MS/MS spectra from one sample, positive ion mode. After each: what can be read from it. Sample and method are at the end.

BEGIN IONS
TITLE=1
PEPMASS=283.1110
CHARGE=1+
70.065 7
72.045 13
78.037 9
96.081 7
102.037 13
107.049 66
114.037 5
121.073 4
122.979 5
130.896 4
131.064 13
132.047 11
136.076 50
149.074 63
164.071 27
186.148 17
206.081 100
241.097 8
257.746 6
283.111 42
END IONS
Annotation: C13H19N2O3S+; most likely C13H18N2O3S as [M+H]+. No structure assigned. Confidence 0.98. It comes off at 3.3 min.
Chance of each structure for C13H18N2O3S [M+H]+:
- O=C(CCN=C(O)Cc1ccc(O)cc1)NCCS (in silico) 0.12
- something else 0.88
Assigned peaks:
- 70.065 = C4H8N+
- 72.045 = C3H6NO+
- 78.037 = C2H8NS+
- 96.081 = C6H10N+
- 102.037 = C4H8NS+
- 107.049 = C7H7O+
- 114.037 = C5H8NS+
- 131.064 = C5H11N2S+
- 132.047 = C5H10NOS+
- 136.076 = C8H10NO+
- 149.074 = C5H13N2OS+
- 164.071 = C9H10NO2+
- 206.081 = C11H12NO3+ loss of C2H7NS
- 283.111 = C13H19N2O3S+ (precursor)

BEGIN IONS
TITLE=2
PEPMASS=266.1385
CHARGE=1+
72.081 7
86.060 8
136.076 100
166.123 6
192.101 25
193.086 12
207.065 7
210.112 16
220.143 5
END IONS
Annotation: The ion is C14H20NO4+. Likely class: Carboxylic acids and derivatives. Confidence 0.99. It comes off at 3.3 min.
Assigned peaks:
- 72.081 = C4H10N+
- 86.060 = C4H8NO+
- 136.076 = C8H10NO+
- 166.123 = C10H16NO+
- 192.101 = C11H14NO2+ loss of C3H6O2
- 193.086 = C11H13O3+ loss of C3H7NO
- 207.065 = C11H11O4+ loss of C3H9N
- 210.112 = C11H16NO3+ loss of C3H4O

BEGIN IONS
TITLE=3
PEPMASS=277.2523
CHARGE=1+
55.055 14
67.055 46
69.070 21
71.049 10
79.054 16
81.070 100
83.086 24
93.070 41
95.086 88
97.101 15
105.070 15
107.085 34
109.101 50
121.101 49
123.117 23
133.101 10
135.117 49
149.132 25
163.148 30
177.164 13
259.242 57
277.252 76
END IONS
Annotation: The ion is C19H33O+. Confidence 1.00. It comes off at 4.0 min.
Assigned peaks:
- 55.055 = C4H7+
- 67.055 = C5H7+
- 69.070 = C5H9+
- 71.049 = C4H7O+
- 79.054 = C6H7+
- 81.070 = C6H9+
- 83.086 = C6H11+
- 93.070 = C7H9+
- 95.086 = C7H11+
- 97.101 = C7H13+
- 105.070 = C8H9+
- 107.085 = C8H11+
- 109.101 = C8H13+
- 121.101 = C9H13+
- 123.117 = C9H15+
- 133.101 = C10H13+
- 135.117 = C10H15+
- 149.132 = C11H17+
- 163.148 = C12H19+
- 177.164 = C13H21+
- 259.242 = C19H31+ loss of H2O
- 277.252 = C19H33O+ (precursor)

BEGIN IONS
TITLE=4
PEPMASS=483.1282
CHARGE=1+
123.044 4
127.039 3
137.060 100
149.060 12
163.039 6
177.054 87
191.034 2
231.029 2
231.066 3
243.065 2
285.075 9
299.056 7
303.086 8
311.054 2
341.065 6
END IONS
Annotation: C25H23O10+; most likely C25H22O10 as [M+H]+. No structure assigned. Confidence 0.96. It comes off at 3.3 min.
Assigned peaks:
- 123.044 = C7H7O2+
- 137.060 = C8H9O2+
- 149.060 = C9H9O2+
- 163.039 = C9H7O3+
- 177.054 = C10H9O3+
- 285.075 = C16H13O5+
- 299.056 = C16H11O6+
- 303.086 = C16H15O6+
- 341.065 = C18H13O7+

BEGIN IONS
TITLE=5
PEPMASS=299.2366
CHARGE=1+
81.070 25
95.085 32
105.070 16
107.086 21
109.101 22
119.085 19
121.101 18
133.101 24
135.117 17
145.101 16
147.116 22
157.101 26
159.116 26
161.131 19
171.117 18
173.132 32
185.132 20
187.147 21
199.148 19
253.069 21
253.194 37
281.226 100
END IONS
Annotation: The ion is C21H31O+. Confidence 1.00. It comes off at 3.9 min.
Chance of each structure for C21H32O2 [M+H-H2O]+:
- 5beta-pregnan-3,20-dione, CC(=O)C1CCC2C3CCC4CC(=O)CCC4(C)C3CCC12C 0.29
- C=C1CCC2C3CCC4CC(C)(O)CCC4(C=O)C3CCC12C 0.04
- something else 0.67
Assigned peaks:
- 81.070 = C6H9+
- 95.085 = C7H11+
- 105.070 = C8H9+
- 107.086 = C8H11+
- 109.101 = C8H13+
- 119.085 = C9H11+
- 121.101 = C9H13+
- 133.101 = C10H13+
- 135.117 = C10H15+
- 145.101 = C11H13+
- 147.116 = C11H15+
- 157.101 = C12H13+
- 159.116 = C12H15+
- 171.117 = C13H15+
- 173.132 = C13H17+
- 185.132 = C14H17+
- 187.147 = C14H19+
- 199.148 = C15H19+
- 281.226 = C21H29+ loss of H2O

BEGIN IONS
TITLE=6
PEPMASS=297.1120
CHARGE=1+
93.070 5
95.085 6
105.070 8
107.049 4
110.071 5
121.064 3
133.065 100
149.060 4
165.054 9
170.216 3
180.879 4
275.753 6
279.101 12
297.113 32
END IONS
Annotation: The ion is C18H17O4+. Confidence 1.00. It comes off at 3.6 min.
Assigned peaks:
- 93.070 = C7H9+
- 95.085 = C7H11+
- 105.070 = C8H9+
- 133.065 = C9H9O+
- 149.060 = C9H9O2+
- 165.054 = C9H9O3+
- 279.101 = C18H15O3+ loss of H2O
- 297.113 = C18H17O4+ (precursor)

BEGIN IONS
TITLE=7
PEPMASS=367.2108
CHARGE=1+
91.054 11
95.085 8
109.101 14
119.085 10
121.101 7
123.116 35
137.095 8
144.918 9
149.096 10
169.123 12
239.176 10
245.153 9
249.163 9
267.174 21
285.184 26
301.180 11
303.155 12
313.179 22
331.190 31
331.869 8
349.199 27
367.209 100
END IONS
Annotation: The ion is C20H31O6+. Confidence 0.97. It comes off at 3.6 min.
Chance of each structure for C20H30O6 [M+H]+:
- C=C1C2CCC3C45COC(O)(C(O)C4C(C)(C)CCC5O)C3(C1O)C2O 0.06
- CC1CCC2(C)C(CC(O)C(O)C23CO3)C1(C)CCC1=CC(=O)OC1O 0.05
- something else 0.89
Assigned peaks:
- 91.054 = C7H7+
- 95.085 = C7H11+
- 109.101 = C8H13+
- 119.085 = C9H11+
- 121.101 = C9H13+
- 123.116 = C9H15+
- 137.095 = C9H13O+
- 149.096 = C10H13O+
- 169.123 = C10H17O2+
- 245.153 = C16H21O2+
- 249.163 = C19H21+
- 267.174 = C19H23O+
- 285.184 = C19H25O2+ loss of CH6O4
- 301.180 = C19H25O3+ loss of CH6O3
- 313.179 = C20H25O3+ loss of 3 H2O
- 331.190 = C20H27O4+ loss of 2 H2O
- 367.209 = C20H31O6+ (precursor)

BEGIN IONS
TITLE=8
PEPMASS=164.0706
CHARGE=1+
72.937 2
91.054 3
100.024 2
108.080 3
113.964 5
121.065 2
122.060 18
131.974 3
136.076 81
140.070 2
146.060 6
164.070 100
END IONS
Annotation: The ion is C9H10NO2+. Confidence 0.99. It comes off at 3.7 min.
Assigned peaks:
- 122.060 = C7H8NO+ loss of C2H2O
- 136.076 = C8H10NO+ loss of CO
- 146.060 = C9H8NO+ loss of H2O
- 164.070 = C9H10NO2+ (precursor)

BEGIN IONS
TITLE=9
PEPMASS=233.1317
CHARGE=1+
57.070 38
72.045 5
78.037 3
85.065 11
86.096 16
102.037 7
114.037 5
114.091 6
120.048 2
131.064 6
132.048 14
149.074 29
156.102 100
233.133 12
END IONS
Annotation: The ion is C10H21N2O2S+. Likely class: Carboxylic acids and derivatives. Confidence 1.00. It comes off at 3.8 min.
Assigned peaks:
- 57.070 = C4H9+
- 72.045 = C3H6NO+
- 85.065 = C5H9O+
- 86.096 = C5H12N+
- 102.037 = C4H8NS+
- 114.037 = C5H8NS+
- 114.091 = C6H12NO+
- 131.064 = C5H11N2S+
- 132.048 = C5H10NOS+
- 149.074 = C5H13N2OS+ loss of C5H8O
- 156.102 = C8H14NO2+ loss of C2H7NS
- 233.133 = C10H21N2O2S+ (precursor)

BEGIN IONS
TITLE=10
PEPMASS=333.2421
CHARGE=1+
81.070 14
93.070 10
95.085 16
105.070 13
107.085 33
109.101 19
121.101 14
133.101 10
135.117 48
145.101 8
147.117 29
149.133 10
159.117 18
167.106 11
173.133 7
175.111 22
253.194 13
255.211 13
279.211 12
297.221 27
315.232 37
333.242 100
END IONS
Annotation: Tentative: Alfaxalone (C21H32O3, [M+H]+), CC(=O)C1CCC2C3CCC4CC(O)CCC4(C)C3C(=O)CC12C, or a close isomer. Belongs to Lipids and lipid-like molecules / Steroids and steroid derivatives. It comes off at 3.4 min.
Assigned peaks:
- 81.070 = C6H9+
- 93.070 = C7H9+
- 95.085 = C7H11+
- 105.070 = C8H9+
- 107.085 = C8H11+
- 109.101 = C8H13+
- 121.101 = C9H13+
- 133.101 = C10H13+
- 135.117 = C10H15+
- 145.101 = C11H13+
- 147.117 = C11H15+
- 149.133 = C11H17+
- 159.117 = C12H15+
- 173.133 = C13H17+
- 255.211 = C19H27+ loss of C2H6O3
- 279.211 = C21H27+ loss of 3 H2O
- 297.221 = C21H29O+ loss of 2 H2O
- 315.232 = C21H31O2+ loss of H2O
- 333.242 = C21H33O3+ (precursor)

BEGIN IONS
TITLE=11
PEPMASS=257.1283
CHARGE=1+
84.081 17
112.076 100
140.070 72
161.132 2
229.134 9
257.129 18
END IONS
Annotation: The ion is C15H17N2O2+. Confidence 1.00. It comes off at 3.6 min.
Assigned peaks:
- 84.081 = C5H10N+
- 112.076 = C6H10NO+
- 140.070 = C7H10NO2+
- 229.134 = C14H17N2O+ loss of CO
- 257.129 = C15H17N2O2+ (precursor)

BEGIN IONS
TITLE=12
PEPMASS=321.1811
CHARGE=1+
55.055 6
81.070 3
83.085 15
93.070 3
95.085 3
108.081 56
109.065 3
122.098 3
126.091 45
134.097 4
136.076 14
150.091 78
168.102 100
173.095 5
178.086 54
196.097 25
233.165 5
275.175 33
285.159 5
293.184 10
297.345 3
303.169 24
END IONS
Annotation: C17H25N2O4+; most likely C17H24N2O4 as [M+H]+. No structure assigned. Confidence 0.91. It comes off at 3.7 min.
Assigned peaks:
- 55.055 = C4H7+
- 83.085 = C6H11+
- 108.081 = C7H10N+
- 126.091 = C7H12NO+
- 134.097 = C9H12N+
- 136.076 = C8H10NO+
- 150.091 = C9H12NO+
- 168.102 = C9H14NO2+
- 173.095 = C12H13O+
- 178.086 = C10H12NO2+
- 196.097 = C10H14NO3+
- 233.165 = C14H21N2O+ loss of C3H4O3
- 275.175 = C16H23N2O2+ loss of CH2O2
- 285.159 = C17H21N2O2+ loss of 2 H2O
- 303.169 = C17H23N2O3+ loss of H2O

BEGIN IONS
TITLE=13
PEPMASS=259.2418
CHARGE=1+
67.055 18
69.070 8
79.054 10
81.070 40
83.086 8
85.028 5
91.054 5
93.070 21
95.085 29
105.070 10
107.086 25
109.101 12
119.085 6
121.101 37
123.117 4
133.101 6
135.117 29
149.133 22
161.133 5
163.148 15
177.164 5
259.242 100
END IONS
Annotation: The ion is C19H31+. Confidence 1.00. It comes off at 4.0 min.
Assigned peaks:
- 67.055 = C5H7+
- 69.070 = C5H9+
- 79.054 = C6H7+
- 81.070 = C6H9+
- 83.086 = C6H11+
- 91.054 = C7H7+
- 93.070 = C7H9+
- 95.085 = C7H11+
- 105.070 = C8H9+
- 107.086 = C8H11+
- 109.101 = C8H13+
- 119.085 = C9H11+
- 121.101 = C9H13+
- 123.117 = C9H15+
- 133.101 = C10H13+
- 135.117 = C10H15+
- 149.133 = C11H17+
- 161.133 = C12H17+ loss of C7H14
- 163.148 = C12H19+ loss of C7H12
- 177.164 = C13H21+ loss of C6H10
- 259.242 = C19H31+ (precursor)

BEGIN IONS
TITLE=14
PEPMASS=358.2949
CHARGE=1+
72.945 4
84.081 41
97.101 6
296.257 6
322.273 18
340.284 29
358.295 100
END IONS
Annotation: The ion is C20H40NO4+. Confidence 0.95. It comes off at 4.0 min.
Assigned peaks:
- 84.081 = C5H10N+
- 97.101 = C7H13+
- 322.273 = C20H36NO2+ loss of 2 H2O
- 340.284 = C20H38NO3+ loss of H2O
- 358.295 = C20H40NO4+ (precursor)

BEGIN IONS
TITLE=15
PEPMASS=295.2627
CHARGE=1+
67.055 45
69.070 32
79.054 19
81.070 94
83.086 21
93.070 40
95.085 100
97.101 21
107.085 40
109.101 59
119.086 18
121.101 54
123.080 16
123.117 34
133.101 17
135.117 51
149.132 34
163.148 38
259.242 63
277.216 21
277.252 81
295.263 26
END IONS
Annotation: The ion is C19H35O2+. Likely class: Fatty Acyls. Confidence 1.00. It comes off at 4.0 min.
Assigned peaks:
- 67.055 = C5H7+
- 69.070 = C5H9+
- 79.054 = C6H7+
- 81.070 = C6H9+
- 83.086 = C6H11+
- 93.070 = C7H9+
- 95.085 = C7H11+
- 97.101 = C7H13+
- 107.085 = C8H11+
- 109.101 = C8H13+
- 119.086 = C9H11+
- 121.101 = C9H13+
- 123.080 = C8H11O+
- 123.117 = C9H15+
- 133.101 = C10H13+
- 135.117 = C10H15+
- 149.132 = C11H17+
- 163.148 = C12H19+
- 259.242 = C19H31+ loss of 2 H2O
- 277.252 = C19H33O+ loss of H2O
- 295.263 = C19H35O2+ (precursor)

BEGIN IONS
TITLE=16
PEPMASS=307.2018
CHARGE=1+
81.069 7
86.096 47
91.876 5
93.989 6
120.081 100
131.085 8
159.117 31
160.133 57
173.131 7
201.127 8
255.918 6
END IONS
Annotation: C17H27N2O3+; most likely C17H26N2O3 as [M+H]+. No structure assigned. Likely class: Carboxylic acids and derivatives. Confidence 0.94. It comes off at 3.8 min.
Chance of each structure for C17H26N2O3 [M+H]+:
- CCOC(=O)C(CC(C)C)NC(=O)C(N)Cc1ccccc1 (in silico) 0.20
- something else 0.80
Assigned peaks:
- 81.069 = C6H9+
- 86.096 = C5H12N+
- 120.081 = C8H10N+
- 131.085 = C10H11+
- 159.117 = C12H15+
- 160.133 = C8H18NO2+
- 173.131 = C13H17+
- 201.127 = C14H17O+

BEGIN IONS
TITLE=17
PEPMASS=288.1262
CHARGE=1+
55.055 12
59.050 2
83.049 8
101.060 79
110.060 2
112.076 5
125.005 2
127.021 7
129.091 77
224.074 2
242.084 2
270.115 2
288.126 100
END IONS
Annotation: Ion C13H22NO4S+; neutral C13H21NO4S, RDBE 4; structure open. It comes off at 3.9 min.
Assigned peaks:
- 55.055 = C4H7+
- 83.049 = C5H7O+
- 101.060 = C5H9O2+
- 112.076 = C6H10NO+
- 127.021 = C6H7OS+
- 129.091 = C7H13O2+
- 288.126 = C13H22NO4S+ (precursor)

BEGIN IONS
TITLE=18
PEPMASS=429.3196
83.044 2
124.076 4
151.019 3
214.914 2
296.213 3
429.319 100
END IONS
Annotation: Unassigned. It comes off at 4.0 min.

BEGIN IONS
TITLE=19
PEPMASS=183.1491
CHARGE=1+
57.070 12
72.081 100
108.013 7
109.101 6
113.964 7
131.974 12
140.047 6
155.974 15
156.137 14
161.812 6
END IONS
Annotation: C10H19N2O+; most likely C10H18N2O as [M+H]+. No structure assigned. Confidence 0.92. It comes off at 3.4 min.
Assigned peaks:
- 57.070 = C4H9+
- 72.081 = C4H10N+
- 109.101 = C8H13+ loss of C2H6N2O
- 156.137 = C9H18NO+ loss of HCN

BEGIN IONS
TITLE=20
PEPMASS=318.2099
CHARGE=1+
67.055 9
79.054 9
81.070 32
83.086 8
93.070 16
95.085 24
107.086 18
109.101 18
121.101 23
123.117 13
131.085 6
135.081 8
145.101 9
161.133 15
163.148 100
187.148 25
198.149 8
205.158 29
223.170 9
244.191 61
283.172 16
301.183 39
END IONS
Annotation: The ion is C16H32NO3S+. Confidence 0.91. It comes off at 3.8 min.
Assigned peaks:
- 67.055 = C5H7+
- 79.054 = C6H7+
- 81.070 = C6H9+
- 83.086 = C6H11+
- 93.070 = C7H9+
- 95.085 = C7H11+
- 107.086 = C8H11+
- 109.101 = C8H13+
- 121.101 = C9H13+
- 123.117 = C9H15+
- 131.085 = C10H11+
- 135.081 = C9H11O+
- 145.101 = C11H13+
- 161.133 = C12H17+
- 163.148 = C12H19+
- 187.148 = C14H19+
- 198.149 = C11H20NO2+
- 205.158 = C14H21O+
- 223.170 = C14H23O2+ loss of C2H9NOS
- 244.191 = C13H26NO3+ loss of C3H6S
- 283.172 = C16H27O2S+ loss of H2O + NH3
- 301.183 = C16H29O3S+ loss of NH3

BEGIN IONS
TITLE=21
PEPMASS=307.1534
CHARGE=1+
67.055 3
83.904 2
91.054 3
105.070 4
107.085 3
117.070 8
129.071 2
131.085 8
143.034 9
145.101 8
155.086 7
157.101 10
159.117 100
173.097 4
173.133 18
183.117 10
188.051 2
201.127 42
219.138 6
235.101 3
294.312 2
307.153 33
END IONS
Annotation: The ion is C17H23O5+. Likely class: Prenol lipids. Confidence 0.99. It comes off at 3.4 min.
Assigned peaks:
- 117.070 = C9H9+
- 131.085 = C10H11+
- 143.034 = C6H7O4+
- 145.101 = C11H13+
- 155.086 = C12H11+
- 157.101 = C12H13+
- 159.117 = C12H15+
- 173.133 = C13H17+
- 183.117 = C14H15+
- 201.127 = C14H17O+
- 219.138 = C14H19O2+ loss of C3H4O3
- 307.153 = C17H23O5+ (precursor)

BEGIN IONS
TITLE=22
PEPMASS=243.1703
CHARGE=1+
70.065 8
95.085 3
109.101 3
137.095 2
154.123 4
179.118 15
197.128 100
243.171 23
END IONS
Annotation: C12H23N2O3+; most likely C12H22N2O3 as [M+H]+. No structure assigned. Likely class: Fatty Acyls. Confidence 0.99. It comes off at 3.9 min.
Chance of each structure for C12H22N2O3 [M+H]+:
- ethyl 6-(5-methyl-2-oxoimidazolidin-4-yl)hexanoate, CCOC(=O)CCCCCC1NC(=O)NC1C (in silico) 0.16
- something else 0.84
Assigned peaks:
- 70.065 = C4H8N+
- 154.123 = C9H16NO+ loss of C3H7NO2
- 179.118 = C10H15N2O+ loss of C2H8O2
- 197.128 = C10H17N2O2+ loss of C2H6O
- 243.171 = C12H23N2O3+ (precursor)

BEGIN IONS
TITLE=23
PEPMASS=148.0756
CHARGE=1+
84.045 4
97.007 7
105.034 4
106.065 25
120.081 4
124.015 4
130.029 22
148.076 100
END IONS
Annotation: The ion is C9H10NO+. Confidence 1.00. It comes off at 3.5 min.
Chance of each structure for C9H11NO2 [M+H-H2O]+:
- 3-(4-Aminophenyl)propionic acid, Nc1ccc(CCC(=O)O)cc1 0.23
- something else 0.77
Assigned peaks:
- 84.045 = C4H6NO+ loss of C5H4
- 105.034 = C7H5O+ loss of C2H5N
- 106.065 = C7H8N+ loss of C2H2O
- 120.081 = C8H10N+ loss of CO
- 148.076 = C9H10NO+ (precursor)

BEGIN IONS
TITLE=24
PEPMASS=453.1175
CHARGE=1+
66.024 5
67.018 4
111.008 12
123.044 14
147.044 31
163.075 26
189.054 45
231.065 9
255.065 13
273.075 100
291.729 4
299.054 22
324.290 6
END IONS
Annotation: Tentative composition C24H21O9+. Confidence 0.77. It comes off at 3.5 min.
Assigned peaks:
- 67.018 = C4H3O+
- 111.008 = C5H3O3+
- 123.044 = C7H7O2+
- 147.044 = C9H7O2+
- 163.075 = C10H11O2+
- 189.054 = C11H9O3+
- 231.065 = C13H11O4+
- 255.065 = C15H11O4+
- 273.075 = C15H13O5+
- 299.054 = C16H11O6+

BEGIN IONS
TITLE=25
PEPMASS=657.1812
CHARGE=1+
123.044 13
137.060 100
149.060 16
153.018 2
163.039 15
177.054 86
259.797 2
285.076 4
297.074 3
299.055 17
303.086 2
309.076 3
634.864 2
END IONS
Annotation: The ion is C32H33O15+. Confidence 0.96. It comes off at 3.3 min.
Assigned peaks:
- 123.044 = C7H7O2+
- 137.060 = C8H9O2+
- 149.060 = C9H9O2+
- 163.039 = C9H7O3+
- 177.054 = C10H9O3+
- 299.055 = C16H11O6+

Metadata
Source given for the study: environmental samples
Mass spectrometer: Q Exactive
Method: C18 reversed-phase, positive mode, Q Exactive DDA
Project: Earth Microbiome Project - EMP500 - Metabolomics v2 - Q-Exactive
